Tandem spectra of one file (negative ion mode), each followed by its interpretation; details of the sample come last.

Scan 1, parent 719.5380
58.9378  594
61.9870  2614
78.9577  782
92.0727  1601 C3H10NO2-
92.0782  1202
109.0937  716
168.0428  3281 C4H11NO4P-
301.2187  1512 C20H29O2-
367.0117  848
379.0517  727
460.2545  839
465.3972  812 C29H53O4-
619.3253  1087
659.5142  9999 C36H72N2O6P- loss of C2H4O2
660.5212  4963
Call: [M+HCOO]- of SM 32:1;O2, C37H75N2O6P (rule-based lipid annotation). Elutes at 12.0 min. CE 24.

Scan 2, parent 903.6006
81.9168  1927
228.0085  2002
234.2657  2140
241.0132  3027 C6H10O8P-
283.2655  2617 C18H35O2-
311.0319  2334
321.2812  3176 C21H37O2-
454.3755  2751
546.2341  2342
903.6021  9999 precursor
Call: Lipid: PI 18:0_21:2 (C48H89O13P, [M-H]-). Elutes at 12.0 min. CE 24.

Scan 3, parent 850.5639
61.9870  2463
92.0760  836
119.9464  770
121.0280  704
146.9656  828
203.1811  630 C15H23-
241.0122  2054 C6H10O8P-
257.2267  850
279.2332  1452 C18H31O2-
281.2495  9999 C18H33O2-
282.2526  1237
301.2182  9779 C20H29O2-
302.2216  1255
303.2346  1229
405.2805  3291 C28H37O2-
506.3249  652 C25H49NO7P-
790.5319  2844
791.5419  1537
Call: Composition C47H81NO10P-; not identified further. Likely class: Glycerophospholipids. Elutes at 12.0 min. CE 24.

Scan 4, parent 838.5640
59.0124  1372
61.9870  732
92.0743  1266
168.0430  895 C4H11NO4P-
203.1803  544 C15H23-
255.2335  5703 C16H31O2-
256.2370  620
257.2283  1672 C19H29-
281.2508  701
301.2181  9999 C20H29O2-
302.2224  1733
480.3108  846 C23H47NO7P-
510.4353  442
590.8447  506
690.1871  522
724.9888  497
764.5259  3545 C43H75NO8P- loss of C3H6O2
765.5261  1159
Call: [M+CH3COO]- of PC 16:0_20:5, C44H78NO8P (rule-based lipid annotation). Elutes at 12.1 min. CE 24.

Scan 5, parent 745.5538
61.9872  570
78.9578  684
168.0425  2861 C4H11NO4P-
198.1989  420
229.1179  488
301.2187  1628 C20H29O2-
552.3475  495
685.5319  9999 C38H74N2O6P- loss of C2H4O2
686.5345  3322
699.4812  3195
700.4837  1611
Call: Lipid: SM 34:2;O2 (C39H77N2O6P, [M+HCOO]-). Sum composition; the individual chains are not resolved. Elutes at 12.1 min. CE 24.

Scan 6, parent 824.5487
61.9870  5097
224.0687  465
255.2336  4509 C16H31O2-
256.2371  631
257.2288  1484 C19H29-
275.2019  497 C18H27O2-
281.2486  470 C18H33O2-
301.2181  9999 C20H29O2-
302.2219  1776
303.2324  437
480.3116  981 C23H47NO7P-
764.5245  2246 C43H75NO8P- loss of C2H4O2
765.5304  1194
Call: phosphatidylcholine; PC 16:0_20:5; C44H78NO8P; [M+HCOO]-. Double-bond positions are not determined. Elutes at 12.1 min. CE 24.

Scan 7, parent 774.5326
61.9869  442
227.2016  2206 C14H27O2-
251.2024  936 C16H27O2-
253.2177  9999 C16H29O2-
254.2204  1329
279.2334  3039 C18H31O2-
280.2376  429
281.2498  416 C18H33O2-
478.2952  450 C23H45NO7P-
714.5123  1937
715.5129  1267
Call: [M+HCOO]- of PC 16:1_16:1, C40H76NO8P (rule-based lipid annotation). Chain lengths come from the fragments; sn-positions and double-bond positions are open. Elutes at 12.1 min. CE 24.

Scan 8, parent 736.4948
61.9870  864
92.0755  684
140.0110  600
196.0381  536 C5H11NO5P-
203.1801  505 C15H23-
227.2023  1780 C14H27O2-
241.2182  732 C15H29O2-
255.2336  6005 C16H31O2-
256.2372  920
257.2280  1842 C19H29-
301.2184  9999 C20H29O2-
301.2532  470
302.2212  2147
452.2808  1484
736.4889  918 precursor
Call: Level 3: PE 16:0_20:5 | C41H72NO8P | [M-H]-. Double-bond positions are not determined. Elutes at 12.2 min. CE 24.

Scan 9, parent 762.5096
59.0124  451
61.9870  2010
92.0725  403 C3H10NO2-
140.0109  725
196.0376  512 C5H11NO5P-
225.1864  698 C14H25O2-
227.2023  1215 C14H27O2-
253.2175  1878 C16H29O2-
254.2208  450
257.2278  1749 C19H29-
281.2495  6284 C18H33O2-
282.2534  760
301.2181  9999 C20H29O2-
302.2215  1835
303.2332  429 C20H31O2-
478.2953  1285 C23H45NO7P-
688.4916  494
762.5059  595 precursor
Call: Lipid: PE 18:1_20:5 (C43H74NO8P, [M-H]-). Elutes at 12.2 min. CE 24.

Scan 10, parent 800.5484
61.9868  471
168.0425  537 C4H11NO4P-
251.2023  475 C16H27O2-
253.2177  3139 C16H29O2-
255.2334  3850 C16H31O2-
256.2374  618
277.2180  9999 C18H29O2-
278.2211  1828
279.2336  4226 C18H31O2-
280.2370  569
281.2493  526 C18H33O2-
740.5258  3042 C41H75NO8P- loss of C2H4O2
741.5283  1457
Call: PC 34:3, C42H78NO8P, [M+HCOO]-; phosphatidylcholine by its class-specific fragments. Elutes at 12.3 min. CE 24.

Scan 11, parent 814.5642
59.0125  1858
61.9869  1045
92.0741  1098
127.0006  716
168.0426  832 C4H11NO4P-
253.2180  3288 C16H29O2-
254.2200  410
255.2337  3674 C16H31O2-
256.2379  931
277.2180  9999 C18H29O2-
278.2219  1959
279.2340  4306 C18H31O2-
281.2495  635 C18H33O2-
740.5228  2761
741.5237  1316
Call: PC 34:3, C42H78NO8P, [M+CH3COO]-; phosphatidylcholine by its class-specific fragments. Sum composition; the individual chains are not resolved. Elutes at 12.3 min. CE 24.

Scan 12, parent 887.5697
61.9869  1991
69.0968  884
103.1230  868
129.9749  1291
133.0124  981
134.8647  896
152.9957  1283 C3H6O5P-
241.0125  3977 C6H10O8P-
280.0003  1058 C8H9O9P-•
283.2661  3276
305.2497  4326 C20H33O2-
419.2558  2231
683.4454  1139
887.5695  9999 precursor
Call: Head-group and chain ions give phosphatidylinositol: PI 18:0_20:3, C47H85O13P, [M-H]-. Elutes at 12.3 min. CE 24.

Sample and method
Source: Homo sapiens
MS platform: Thermo Q Exactive Orbitrap
Preparation in this study: Cells extracted with cold methanol (2e6 cells/mL), 30 min at -20C, clarified by centrifugation. Reversed-phase UPLC HSS T3, Q Exactive Orbitrap, top10 DDA, positive and negative modes; LipidSearch.
Study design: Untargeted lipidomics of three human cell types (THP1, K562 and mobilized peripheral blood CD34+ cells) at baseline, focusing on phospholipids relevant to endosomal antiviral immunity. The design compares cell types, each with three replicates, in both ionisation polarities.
Genotype: IFITM3 overexpression
Strain: THP1
Material: cultured cells
This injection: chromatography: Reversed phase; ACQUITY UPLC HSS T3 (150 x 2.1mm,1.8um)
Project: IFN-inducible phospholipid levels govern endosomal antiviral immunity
